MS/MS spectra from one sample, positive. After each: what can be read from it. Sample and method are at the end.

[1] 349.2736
349.2737 = 1000 C22H37O3+ precursor
331.2629 = 55 C22H35O2+ (H2O lost)
293.2104 = 207 C18H29O3+ (C4H8 lost)
227.2006 = 33 C14H27O2+
179.1429 = 417 C12H19O+
149.1323 = 33 C11H17+
147.1167 = 31 C11H15+
133.1010 = 31
123.0803 = 372 C8H11O+
121.1010 = 45 C9H13+
119.0854 = 40 C9H11+
109.1011 = 35 C8H13+
109.0647 = 50 C7H9O+
107.0854 = 46 C8H11+
95.0854 = 73 C7H11+
93.0698 = 36 C7H9+
81.0699 = 62 C6H9+
69.0702 = 52 C5H9+
Annotation: Composition C22H37O3+; not identified further. Confidence 0.97. Retention time: 6.9 min.
Structure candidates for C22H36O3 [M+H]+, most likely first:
- 12,15-Epoxy-13,14-dimethyleicosa-10,12,14-trienoic acid, CCCCCc1oc(C=CCCCCCCCCC(=O)O)c(C)c1C 42%
- something else 58%

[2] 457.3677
249.1850 = 233 C16H25O2+
217.1949 = 113 C16H25+
203.1792 = 727 C15H23+
191.1793 = 1000 C14H23+
189.1635 = 256 C14H21+
163.1480 = 194 C12H19+
161.1324 = 101 C12H17+
149.1326 = 132 C11H17+
147.1167 = 116 C11H15+
145.1010 = 108 C11H13+
135.1167 = 145 C10H15+
133.1011 = 114
121.1011 = 206 C9H13+
119.0853 = 150 C9H11+
109.1012 = 179 C8H13+
107.0855 = 146 C8H11+
95.0854 = 304 C7H11+
81.0699 = 107 C6H9+
Annotation: Ion C30H49O3+, likely [M+H]+ of C30H48O3; structure open. Class: Prenol lipids. Confidence 0.92. Retention time: 7.4 min.
Structure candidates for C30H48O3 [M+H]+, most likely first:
- Oleanolic acid, CC1(C)CCC2(C(=O)O)CCC3(C)C(=CCC4C5(C)CCC(O)C(C)(C)C5CCC43C)C2C1 30%
- Ursolic acid, CC1CCC2(C(=O)O)CCC3(C)C(=CCC4C5(C)CCC(O)C(C)(C)C5CCC43C)C2C1C 15%
- CC(C)=C1CCC2(C(=O)O)CCC3(C)C(CCC4C5(C)CCC(O)C(C)(C)C5CCC43C)C12 8%
- 28-oxoallobetulin, CC1(C)CCC23CCC4(C)C(CCC5C6(C)CCC(O)C(C)(C)C6CCC54C)C2C1OC3=O 4%
- Maprounic acid, CC1(C)CCC2(C(=O)O)CC=C3C(C)(CCC4C3(C)CCC3C(C)(C)C(O)CCC43C)C2C1 3%
- something else 40%

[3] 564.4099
347.2072 = 84 C17H31O7+
325.2729 = 137 C20H37O3+
227.2004 = 1000 C14H27O2+
215.1277 = 497 C11H19O4+
177.1120 = 108 C8H17O4+
171.1381 = 43 C10H19O2+
135.1166 = 45 C10H15+
133.0856 = 356
109.1009 = 79 C8H13+
95.0854 = 118 C7H11+
89.0597 = 604 C4H9O2+
87.0441 = 140 C4H7O2+
85.1012 = 43 C6H13+
81.0700 = 112 C6H9+
71.0857 = 91 C5H11+
67.0545 = 93 C5H7+
59.0496 = 94 C3H7O+
55.0547 = 44 C4H7+
Annotation: Ion C29H58NO9+, likely [M+NH4]+ of C29H54O9; structure open. Confidence 0.99. Retention time: 7.5 min.

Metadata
Source: Homo sapiens
Instrument: Q Exactive
Study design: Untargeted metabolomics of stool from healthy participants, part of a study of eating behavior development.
Run details: clinical group: healthy; extract: ethanol-water (9:1); material: stool; method: C18 RP-UHPLC, Q Exactive, positive mode
Data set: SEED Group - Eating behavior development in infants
Tags: Metabolomics
